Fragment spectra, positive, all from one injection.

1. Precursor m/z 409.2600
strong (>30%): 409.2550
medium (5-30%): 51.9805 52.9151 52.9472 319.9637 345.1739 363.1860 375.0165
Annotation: No confident match or formula. tR 314 s.

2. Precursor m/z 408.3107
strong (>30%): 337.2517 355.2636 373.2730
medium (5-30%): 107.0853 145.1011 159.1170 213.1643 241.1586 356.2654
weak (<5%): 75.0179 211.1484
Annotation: Assigned ions: 355.2636 C24H35O2+, 337.2517 C24H33O+. Ion formula C24H42NO4+; adduct and structure open. Likely class: Steroids and steroid derivatives. tR 348 s.

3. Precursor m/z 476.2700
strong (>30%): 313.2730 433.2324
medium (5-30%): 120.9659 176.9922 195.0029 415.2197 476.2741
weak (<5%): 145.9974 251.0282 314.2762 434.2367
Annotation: Not annotated. tR 372 s.

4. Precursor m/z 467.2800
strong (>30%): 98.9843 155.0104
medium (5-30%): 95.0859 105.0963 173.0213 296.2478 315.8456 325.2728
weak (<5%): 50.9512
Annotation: No annotation. tR 373 s.

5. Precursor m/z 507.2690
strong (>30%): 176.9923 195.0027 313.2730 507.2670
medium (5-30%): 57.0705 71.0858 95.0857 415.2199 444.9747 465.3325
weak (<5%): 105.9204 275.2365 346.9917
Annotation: [M+Na]+ of LPG 16:0, C22H45O9P. tR 384 s.

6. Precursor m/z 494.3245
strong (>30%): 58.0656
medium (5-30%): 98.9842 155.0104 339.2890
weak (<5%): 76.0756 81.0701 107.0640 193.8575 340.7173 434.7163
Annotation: Assigned ions: 339.2890 C21H39O3+, 155.0104 C3H8O5P+, 98.9842 H4O4P+, 81.0701 C6H9+, 76.0756 C3H10NO+, 58.0656 C3H8N+. Likely formula C24H48NO7P ([M+H]+, ion C24H49NO7P+). Likely class: Glycerophospholipids. tR 386 s.
Candidates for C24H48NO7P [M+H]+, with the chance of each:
  0.19 CCCCCCCCC=CCCCCCCCC(=O)OCC(O)COP(=O)(O)OCCNC (in silico)
  0.81 something else

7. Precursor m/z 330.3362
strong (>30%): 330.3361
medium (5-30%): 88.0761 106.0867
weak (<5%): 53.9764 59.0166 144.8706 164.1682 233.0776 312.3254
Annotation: Ion formula C20H44NO2+; adduct and structure open. tR 391 s.

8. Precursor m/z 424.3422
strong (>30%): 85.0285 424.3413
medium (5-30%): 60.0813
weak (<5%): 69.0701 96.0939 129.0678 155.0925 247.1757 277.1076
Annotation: Fragments: 85.0285 C4H5O2+, 60.0813 C3H10N+. Ion formula C25H46NO4+; adduct and structure open. Likely class: Fatty Acyls. tR 397 s.

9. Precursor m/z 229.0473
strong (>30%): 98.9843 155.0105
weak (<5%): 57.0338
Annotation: Fragments: 155.0105 C3H8O5P+, 98.9843 H4O4P+, 57.0338 C3H5O+. Ion formula C6H14O7P+; adduct and structure open. tR 400 s.

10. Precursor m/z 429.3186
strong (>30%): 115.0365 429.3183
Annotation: Likely formula C22H46O6 ([M+Na]+, ion C22H46NaO6+). tR 410 s.

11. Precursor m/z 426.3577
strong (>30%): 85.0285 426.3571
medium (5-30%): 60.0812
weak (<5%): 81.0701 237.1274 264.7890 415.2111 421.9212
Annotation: Ion formula C25H48NO4+; adduct and structure open. Likely class: Fatty Acyls. tR 425 s.

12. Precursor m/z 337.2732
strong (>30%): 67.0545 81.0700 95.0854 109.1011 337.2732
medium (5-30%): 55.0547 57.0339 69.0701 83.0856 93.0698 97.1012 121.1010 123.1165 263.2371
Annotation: Fragments: 95.0854 C7H11+, 81.0700 C6H9+. Ion formula C21H37O3+; adduct and structure open. tR 439 s.

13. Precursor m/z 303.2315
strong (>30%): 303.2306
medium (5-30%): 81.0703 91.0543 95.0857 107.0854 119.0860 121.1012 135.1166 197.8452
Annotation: Peaks explained: 135.1166 C10H15+, 121.1012 C9H13+, 119.0860 C9H11+, 107.0854 C8H11+. Ion formula C20H31O2+; adduct and structure open. tR 446 s.

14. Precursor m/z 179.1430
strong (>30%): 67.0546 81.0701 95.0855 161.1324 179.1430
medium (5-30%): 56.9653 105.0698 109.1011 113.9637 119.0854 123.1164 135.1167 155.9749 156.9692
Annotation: Assigned ions: 161.1324 C12H17+, 119.0854 C9H11+, 109.1011 C8H13+, 95.0855 C7H11+, 81.0701 C6H9+, 67.0546 C5H7+. Ion formula C12H19O+; adduct and structure open. tR 472 s.

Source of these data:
Species: Rattus
Instrument: Q Exactive
Study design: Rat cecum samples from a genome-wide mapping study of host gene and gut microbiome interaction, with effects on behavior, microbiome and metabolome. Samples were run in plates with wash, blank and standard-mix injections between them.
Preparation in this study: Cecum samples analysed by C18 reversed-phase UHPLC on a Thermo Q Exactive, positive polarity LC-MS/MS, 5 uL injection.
Material: cecum
Method: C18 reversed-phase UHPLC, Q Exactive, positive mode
Project: SEED - Rat Cecum
MassIVE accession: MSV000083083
